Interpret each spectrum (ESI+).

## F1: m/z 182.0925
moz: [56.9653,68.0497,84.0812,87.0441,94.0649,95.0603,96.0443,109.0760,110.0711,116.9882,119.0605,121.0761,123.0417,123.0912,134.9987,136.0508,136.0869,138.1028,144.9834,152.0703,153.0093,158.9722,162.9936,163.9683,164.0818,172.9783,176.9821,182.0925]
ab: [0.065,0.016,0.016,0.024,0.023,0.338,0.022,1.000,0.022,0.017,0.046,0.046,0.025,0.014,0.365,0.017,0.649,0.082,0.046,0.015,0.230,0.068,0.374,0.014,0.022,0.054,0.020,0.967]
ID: Likely formula C8H11N3O2 ([M+H]+, ion C8H12N3O2+). Likely class: Carboxylic acids and derivatives. Elutes at 0.2 min.
Ranked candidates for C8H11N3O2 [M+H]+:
- CC1NC(C(=O)O)Cc2[nH]cnc21, p=0.36
- CC1(C(=O)O)Cc2nc[nH]c2CN1, p=0.10
- CC1(C(=O)O)NCCc2[nH]cnc21, p=0.04
- Cn1cnc2c1CC(C(=O)O)NC2, p=0.03
- other, p=0.47
Peak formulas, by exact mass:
- 182.0925 C8H12N3O2+ precursor
- 138.1028 C7H12N3+ (loss of CO2)
- 136.0869 C7H10N3+ (loss of CH2O2)
- 121.0761 C7H9N2+ (loss of CH3NO2)
- 119.0605 C7H7N2+ (loss of CH5NO2)
- 109.0760 C6H9N2+ (loss of C2H3NO2)
- 95.0603 C5H7N2+ (loss of C3H5NO2)

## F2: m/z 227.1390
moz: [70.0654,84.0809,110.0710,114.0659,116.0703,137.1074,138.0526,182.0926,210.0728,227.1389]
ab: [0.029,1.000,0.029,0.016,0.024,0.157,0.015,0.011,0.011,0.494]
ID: Likely formula C11H18N2O3 ([M+H]+, ion C11H19N2O3+). Likely class: Carboxylic acids and derivatives. Elutes at 0.3 min.
Ranked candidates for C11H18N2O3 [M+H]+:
- 1-(piperidine-2-carbonyl)pyrrolidine-2-carboxylic acid, O=C(O)C1CCCN1C(=O)C1CCCCN1, p=0.19
- other, p=0.81
Peak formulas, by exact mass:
- 227.1389 C11H19N2O3+ precursor
- 137.1074 C8H13N2+ (loss of C3H6O3)
- 84.0809 C5H10N+ (loss of C6H9NO3)

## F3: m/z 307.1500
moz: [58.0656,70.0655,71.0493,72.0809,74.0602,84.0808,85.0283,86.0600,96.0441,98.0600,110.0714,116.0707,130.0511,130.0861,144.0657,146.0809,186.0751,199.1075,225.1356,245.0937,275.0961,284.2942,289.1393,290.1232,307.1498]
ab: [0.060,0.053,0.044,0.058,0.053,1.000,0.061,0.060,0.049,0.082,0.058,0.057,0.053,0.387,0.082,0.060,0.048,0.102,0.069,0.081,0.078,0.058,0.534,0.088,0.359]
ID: Likely formula C12H22N2O7 ([M+H]+, ion C12H23N2O7+). Likely class: Carboxylic acids and derivatives. Elutes at 0.3 min.
Peak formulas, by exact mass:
- 307.1498 C12H23N2O7+ precursor
- 290.1232 C12H20NO7+ (loss of NH3)
- 289.1393 C12H21N2O6+ (loss of H2O)
- 199.1075 C9H15N2O3+ (loss of C3H8O4)
- 146.0809 C6H12NO3+ (loss of C6H11NO4)
- 144.0657 C6H10NO3+ (loss of C6H13NO4)
- 130.0861 C6H12NO2+ (loss of C6H11NO5)
- 116.0707 C5H10NO2+ (loss of C7H13NO5)
- 98.0600 C5H8NO+
- 96.0441 C5H6NO+
- 86.0600 C4H8NO+
- 85.0283 C4H5O2+
- 84.0808 C5H10N+
- 74.0602 C3H8NO+
- 72.0809 C4H10N+
- 71.0493 C4H7O+
- 70.0655 C4H8N+
- 58.0656 C3H8N+

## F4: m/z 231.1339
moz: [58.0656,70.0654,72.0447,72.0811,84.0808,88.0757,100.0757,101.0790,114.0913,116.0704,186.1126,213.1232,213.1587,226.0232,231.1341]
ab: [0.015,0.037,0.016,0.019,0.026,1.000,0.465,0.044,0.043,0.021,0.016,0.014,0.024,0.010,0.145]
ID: Likely formula C10H18N2O4 ([M+H]+, ion C10H19N2O4+). Likely class: Carboxylic acids and derivatives. Elutes at 0.3 min.
Peak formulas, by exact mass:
- 231.1341 C10H19N2O4+ precursor
- 114.0913 C6H12NO+ (loss of C4H7NO3)
- 100.0757 C5H10NO+ (loss of C5H9NO3)
- 88.0757 C4H10NO+ (loss of C6H9NO3)

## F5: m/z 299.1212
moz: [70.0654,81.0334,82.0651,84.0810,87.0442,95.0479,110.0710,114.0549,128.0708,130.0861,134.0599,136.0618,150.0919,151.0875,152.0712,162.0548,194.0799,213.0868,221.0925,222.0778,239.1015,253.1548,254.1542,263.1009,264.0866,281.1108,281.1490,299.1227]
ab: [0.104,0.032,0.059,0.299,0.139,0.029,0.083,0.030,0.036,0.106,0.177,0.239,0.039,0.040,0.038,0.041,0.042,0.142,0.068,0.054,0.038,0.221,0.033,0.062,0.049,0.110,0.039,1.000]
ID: The ion is C11H20N2NaO6+. Another ion of the same compound would help confirm this. Elutes at 0.4 min.
Peak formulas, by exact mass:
- 299.1227 C11H20N2NaO6+ precursor
- 281.1108 C11H18N2NaO5+ (loss of H2O)
- 221.0925 C11H13N2O3+ (loss of H7NaO3)
- 213.0868 C9H13N2O4+ (loss of C2H7NaO2)
- 162.0548 C9H8NO2+ (loss of C2H12NNaO4)
- 152.0712 C8H10NO2+ (loss of C3H10NNaO4)
- 151.0875 C8H11N2O+ (loss of C3H9NaO5)
- 150.0919 C9H12NO+ (loss of C2H8NNaO5)
- 134.0599 C8H8NO+ (loss of C3H12NNaO5)
- 130.0861 C6H12NO2+ (loss of C5H8NNaO4)
- 128.0708 C6H10NO2+ (loss of C5H10NNaO4)
- 114.0549 C5H8NO2+ (loss of C6H12NNaO4)
- 87.0442 C4H7O2+
- 84.0810 C5H10N+
- 82.0651 C5H8N+
- 81.0334 C5H5O+
- 70.0654 C4H8N+

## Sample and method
Organism or sample type: Mus musculus
Mass spectrometer: Q Exactive
Setting: normal light:dark cycle
Strain: C57BL/6N
Time: day -1
Treatment: heat-killed Mycobacterium vaccae immunization (vs vehicle)
Social defeat: SHC
Latitude and longitude as deposited: 40.10 N, 107.25 W
Method: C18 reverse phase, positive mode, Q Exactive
Material: feces
Study: ONR Primary - Stool
Accession: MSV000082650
